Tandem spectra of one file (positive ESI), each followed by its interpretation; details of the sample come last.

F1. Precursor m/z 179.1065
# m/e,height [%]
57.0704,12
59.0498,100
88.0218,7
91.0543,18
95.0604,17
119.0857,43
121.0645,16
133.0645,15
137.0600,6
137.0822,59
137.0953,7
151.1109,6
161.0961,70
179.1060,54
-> Likely formula C11H14O2 ([M+H]+, ion C11H15O2+). Confidence 0.92. RT 0.4 min.
Possible structures for C11H14O2 [M+H]+ (probability): 1-[4-(2-hydroxypropan-2-yl)phenyl]ethanone, CC(=O)c1ccc(C(C)(C)O)cc1, p=0.18; 1-[3-(2-hydroxypropan-2-yl)phenyl]ethanone, CC(=O)c1cccc(C(C)(C)O)c1, p=0.03; not listed, p=0.79
Peak assignments: m/z 57.0704 C4H9+; m/z 59.0498 C3H7O+; m/z 91.0543 C7H7+ loss of C4H8O2; m/z 119.0857 C9H11+ loss of C2H4O2; m/z 121.0645 C8H9O+ loss of C3H6O; m/z 133.0645 C9H9O+ loss of C2H6O; m/z 137.0600 C8H9O2+ loss of C3H6; m/z 137.0953 C9H13O+ loss of C2H2O; m/z 151.1109 C10H15O+ loss of CO; m/z 161.0961 C11H13O+ loss of H2O; m/z 179.1060 precursor

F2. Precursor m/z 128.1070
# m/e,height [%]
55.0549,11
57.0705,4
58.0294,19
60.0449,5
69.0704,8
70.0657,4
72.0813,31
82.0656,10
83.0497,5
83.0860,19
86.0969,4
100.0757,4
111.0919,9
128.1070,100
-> Ion formula C7H14NO+; adduct and structure open. Confidence 0.97. RT 0.4 min.
Peak assignments: m/z 55.0549 C4H7+ loss of C3H7NO; m/z 57.0705 C4H9+ loss of C3H5NO; m/z 58.0294 C2H4NO+ loss of C5H10; m/z 60.0449 C2H6NO+ loss of C5H8; m/z 69.0704 C5H9+ loss of C2H5NO; m/z 70.0657 C4H8N+ loss of C3H6O; m/z 72.0813 C4H10N+ loss of C3H4O; m/z 82.0656 C5H8N+ loss of C2H6O; m/z 83.0497 C5H7O+ loss of C2H7N; m/z 83.0860 C6H11+ loss of CH3NO; m/z 86.0969 C5H12N+ loss of C2H2O; m/z 100.0757 C5H10NO+ loss of C2H4; m/z 128.1070 precursor

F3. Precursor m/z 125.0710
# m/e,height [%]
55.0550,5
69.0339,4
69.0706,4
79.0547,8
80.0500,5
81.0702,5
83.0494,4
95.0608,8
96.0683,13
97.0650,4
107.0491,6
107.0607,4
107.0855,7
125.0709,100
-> Ion formula C6H9N2O+; adduct and structure open. Confidence 1.00. RT 0.5 min.
Peak assignments: m/z 55.0550 C4H7+ loss of C2H2N2O; m/z 69.0339 C4H5O+ loss of C2H4N2; m/z 69.0706 C5H9+ loss of CN2O; m/z 80.0500 C5H6N+ loss of CH3NO; m/z 83.0494 C5H7O+ loss of CH2N2; m/z 95.0608 C5H7N2+ loss of CH2O; m/z 107.0607 C6H7N2+ loss of H2O; m/z 125.0709 precursor

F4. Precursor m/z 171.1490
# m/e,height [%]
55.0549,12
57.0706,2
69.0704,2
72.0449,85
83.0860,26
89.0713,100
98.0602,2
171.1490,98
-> Likely formula C9H18N2O ([M+H]+, ion C9H19N2O+). Confidence 0.90. RT 0.5 min.
Possible structures for C9H18N2O [M+H]+ (probability): 3-Cyclohexyl-1,1-dimethylurea, CN(C)C(=O)NC1CCCCC1, p=0.28; not listed, p=0.72
Peak assignments: m/z 55.0549 C4H7+; m/z 72.0449 C3H6NO+ loss of C6H13N; m/z 83.0860 C6H11+ loss of C3H8N2O; m/z 89.0713 C3H9N2O+ loss of C6H10; m/z 171.1490 precursor

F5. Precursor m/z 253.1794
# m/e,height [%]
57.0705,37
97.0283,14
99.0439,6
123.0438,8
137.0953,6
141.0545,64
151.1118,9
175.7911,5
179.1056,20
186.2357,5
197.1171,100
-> Likely formula C15H24O3 ([M+H]+, ion C15H25O3+). Confidence 0.95. RT 0.5 min.
Possible structures for C15H24O3 [M+H]+ (probability): 5,7-ditert-butyl-8-oxabicyclo[3.2.1]octane-3,6-dione, CC(C)(C)C1C(=O)C2(C(C)(C)C)CC(=O)CC1O2, p=0.09; CC(C)(C)CC(=O)C=CC=CC(=O)OC(C)(C)C (in silico), p=0.04; not listed, p=0.87
Peak assignments: m/z 57.0705 C4H9+; m/z 97.0283 C5H5O2+; m/z 99.0439 C5H7O2+; m/z 123.0438 C7H7O2+; m/z 137.0953 C9H13O+; m/z 141.0545 C7H9O3+; m/z 151.1118 C10H15O+; m/z 197.1171 C11H17O3+ loss of C4H8

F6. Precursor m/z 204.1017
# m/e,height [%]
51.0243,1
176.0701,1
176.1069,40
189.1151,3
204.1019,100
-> Ion formula C12H14NO2+; adduct and structure open. Confidence 0.99. RT 0.5 min.
Peak assignments: m/z 176.1069 C11H14NO+ loss of CO; m/z 204.1019 precursor

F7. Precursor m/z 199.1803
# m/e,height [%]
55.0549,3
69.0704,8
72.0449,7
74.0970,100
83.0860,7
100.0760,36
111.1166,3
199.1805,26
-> Likely formula C11H22N2O ([M+H]+, ion C11H23N2O+). Class: Organic carbonic acids and derivatives. Confidence 0.96. RT 0.5 min.
Possible structures for C11H22N2O [M+H]+ (probability): 3-cyclohexyl-1,1-diethylurea, CCN(CC)C(=O)NC1CCCCC1, p=0.20; not listed, p=0.80
Peak assignments: m/z 69.0704 C5H9+; m/z 72.0449 C3H6NO+; m/z 74.0970 C4H12N+; m/z 83.0860 C6H11+; m/z 100.0760 C5H10NO+ loss of C6H13N; m/z 199.1805 precursor

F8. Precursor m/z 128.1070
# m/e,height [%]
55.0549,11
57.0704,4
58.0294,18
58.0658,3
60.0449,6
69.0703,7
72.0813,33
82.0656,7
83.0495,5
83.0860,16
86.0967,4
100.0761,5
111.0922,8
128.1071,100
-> Ion formula C7H14NO+; adduct and structure open. Confidence 0.97. RT 0.5 min.
Peak assignments: m/z 55.0549 C4H7+ loss of C3H7NO; m/z 57.0704 C4H9+ loss of C3H5NO; m/z 58.0294 C2H4NO+ loss of C5H10; m/z 58.0658 C3H8N+ loss of C4H6O; m/z 60.0449 C2H6NO+ loss of C5H8; m/z 69.0703 C5H9+ loss of C2H5NO; m/z 72.0813 C4H10N+ loss of C3H4O; m/z 82.0656 C5H8N+ loss of C2H6O; m/z 83.0495 C5H7O+ loss of C2H7N; m/z 83.0860 C6H11+ loss of CH3NO; m/z 86.0967 C5H12N+ loss of C2H2O; m/z 100.0761 C5H10NO+ loss of C2H4; m/z 128.1071 precursor

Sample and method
Acquired on: Q Exactive HF
Sample metadata: run type: pooled QC
Title: Tuebingen Natural Product discover Class
Keywords: Natural compounds, Streptomyces
Accession: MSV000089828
